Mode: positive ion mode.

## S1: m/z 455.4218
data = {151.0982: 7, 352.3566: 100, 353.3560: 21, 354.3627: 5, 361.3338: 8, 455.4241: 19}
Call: The ion is C27H55N2O3+. Confidence 0.93. Elutes at 7.1 min.
Annotated peaks: 352.3566 C23H46NO+ loss of C4H9NO2 | 455.4241 C27H55N2O3+ (precursor)
Candidates for C27H55N2O3 [M+H]+, with the chance of each: carboxymethyl-[3-(icosanoylamino)propyl]-dimethylazanium, CCCCCCCCCCCCCCCCCCCC(=O)NCCC[N+](C)(C)CC(=O)O, p=0.50 | none of these, p=0.50

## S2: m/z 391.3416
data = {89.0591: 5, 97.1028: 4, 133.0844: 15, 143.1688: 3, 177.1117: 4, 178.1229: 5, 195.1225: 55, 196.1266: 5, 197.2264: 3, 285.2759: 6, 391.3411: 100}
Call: C22H47O5+; most likely C22H46O5 as [M+H]+. No structure assigned. Class: Organooxygen compounds. Confidence 0.96. Elutes at 7.4 min.
Annotated peaks: 195.1225 C8H19O5+ loss of C14H28 | 197.2264 C14H29+ loss of C8H18O5 | 391.3411 C22H47O5+ (precursor)
Candidates for C22H46O5 [M+H]+, with the chance of each: 2-[2-[2-(2-tetradecoxyethoxy)ethoxy]ethoxy]ethanol, CCCCCCCCCCCCCCOCCOCCOCCOCCO, p=0.58 | none of these, p=0.42

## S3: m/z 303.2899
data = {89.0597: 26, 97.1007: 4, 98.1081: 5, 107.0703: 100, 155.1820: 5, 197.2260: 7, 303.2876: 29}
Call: C18H39O3+; most likely C18H38O3 as [M+H]+. No structure assigned. Confidence 0.95. Elutes at 7.4 min.
Annotated peaks: 97.1007 C7H13+ | 107.0703 C4H11O3+ loss of C14H28 | 197.2260 C14H29+ loss of C4H10O3 | 303.2876 C18H39O3+ (precursor)
Candidates for C18H38O3 [M+H]+, with the chance of each: 2-(2-tetradecoxyethoxy)ethanol, CCCCCCCCCCCCCCOCCOCCO, p=0.52 | none of these, p=0.48

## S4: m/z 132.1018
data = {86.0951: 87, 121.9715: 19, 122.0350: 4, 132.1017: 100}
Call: C6H14NO2+; most likely C6H13NO2 as [M+H]+. No structure assigned. Class: Carboxylic acids and derivatives. Confidence 0.98. Elutes at 7.6 min.
Annotated peaks: 86.0951 C5H12N+ loss of CH2O2 | 132.1017 C6H14NO2+ (precursor)
Candidates for C6H13NO2 [M+H]+, with the chance of each: Isoleucine, CCC(C)C(N)C(=O)O, p=0.26 | Leucine, CC(C)CC(N)C(=O)O, p=0.05 | none of these, p=0.69

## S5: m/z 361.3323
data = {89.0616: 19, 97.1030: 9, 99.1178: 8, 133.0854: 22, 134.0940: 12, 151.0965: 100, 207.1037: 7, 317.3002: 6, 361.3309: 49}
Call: C21H45O4+; most likely C21H44O4 as [M+H]+. No structure assigned. Class: Organooxygen compounds. Confidence 0.95. Elutes at 7.7 min.
Annotated peaks: 99.1178 C7H15+ | 151.0965 C6H15O4+ | 361.3309 C21H45O4+ (precursor)
Candidates for C21H44O4 [M+H]+, with the chance of each: 2-[2-(2-pentadecoxyethoxy)ethoxy]ethanol, CCCCCCCCCCCCCCCOCCOCCOCCO, p=0.49 | none of these, p=0.51

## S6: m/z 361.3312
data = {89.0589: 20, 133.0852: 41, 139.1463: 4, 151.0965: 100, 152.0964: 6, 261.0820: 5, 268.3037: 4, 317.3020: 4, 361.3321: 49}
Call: C21H45O4+; most likely C21H44O4 as [M+H]+. No structure assigned. Class: Organooxygen compounds. Confidence 0.95. Elutes at 7.7 min.
Annotated peaks: 151.0965 C6H15O4+ | 317.3020 C19H41O3+ loss of C2H4O | 361.3321 C21H45O4+ (precursor)
Candidates for C21H44O4 [M+H]+, with the chance of each: 2-[2-(2-pentadecoxyethoxy)ethoxy]ethanol, CCCCCCCCCCCCCCCOCCOCCOCCO, p=0.49 | none of these, p=0.51

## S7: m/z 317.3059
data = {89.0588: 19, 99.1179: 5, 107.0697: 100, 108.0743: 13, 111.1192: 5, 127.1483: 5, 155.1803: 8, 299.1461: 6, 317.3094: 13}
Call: C19H41O3+; most likely C19H40O3 as [M+H]+. No structure assigned. Confidence 0.95. Elutes at 7.7 min.
Annotated peaks: 99.1179 C7H15+ | 107.0697 C4H11O3+ | 127.1483 C9H19+ loss of C10H22O3 | 155.1803 C11H23+ loss of C8H18O3
Candidates for C19H40O3 [M+H]+, with the chance of each: 2-(2-pentadecoxyethoxy)ethanol, CCCCCCCCCCCCCCCOCCOCCO, p=0.50 | 2-[2-(3,7,11-trimethyldodecoxy)ethoxy]ethanol, CC(C)CCCC(C)CCCC(C)CCOCCOCCO, p=0.04 | none of these, p=0.46

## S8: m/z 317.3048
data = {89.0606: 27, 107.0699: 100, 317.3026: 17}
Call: C19H41O3+; most likely C19H40O3 as [M+H]+. No structure assigned. Confidence 0.98. Elutes at 7.7 min.
Annotated peaks: 107.0699 C4H11O3+ | 317.3026 C19H41O3+ (precursor)
Candidates for C19H40O3 [M+H]+, with the chance of each: 2-(2-pentadecoxyethoxy)ethanol, CCCCCCCCCCCCCCCOCCOCCO, p=0.50 | 2-[2-(3,7,11-trimethyldodecoxy)ethoxy]ethanol, CC(C)CCCC(C)CCCC(C)CCOCCOCCO, p=0.04 | none of these, p=0.46

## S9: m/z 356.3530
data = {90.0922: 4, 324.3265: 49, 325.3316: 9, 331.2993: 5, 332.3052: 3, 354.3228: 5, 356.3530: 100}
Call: C22H46NO2+; most likely C22H45NO2 as [M+H]+. No structure assigned. Confidence 0.97. Elutes at 8.2 min.
Annotated peaks: 90.0922 C4H12NO+ | 324.3265 C21H42NO+ loss of CH4O | 356.3530 C22H46NO2+ (precursor)
Candidates for C22H45NO2 [M+H]+, with the chance of each: CCCCCCCCCCCCCCCCCC(=O)NCCCOC (in silico), p=0.16 | none of these, p=0.84

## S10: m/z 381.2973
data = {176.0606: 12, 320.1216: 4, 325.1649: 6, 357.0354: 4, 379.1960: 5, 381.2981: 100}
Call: No annotation. Elutes at 8.3 min.

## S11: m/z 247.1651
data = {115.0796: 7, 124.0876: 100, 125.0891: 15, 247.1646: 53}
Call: The ion is C12H19N6+. Confidence 0.96. Elutes at 8.4 min.
Annotated peaks: 124.0876 C6H10N3+ loss of C6H9N3 | 247.1646 C12H19N6+ (precursor)

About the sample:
Sample origin: Homo sapiens
Acquired on: maXis
Preparation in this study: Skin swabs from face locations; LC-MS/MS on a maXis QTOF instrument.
Run details: material: Colgate facial cleanser product, diluted 1 to 10; run type: standard
Data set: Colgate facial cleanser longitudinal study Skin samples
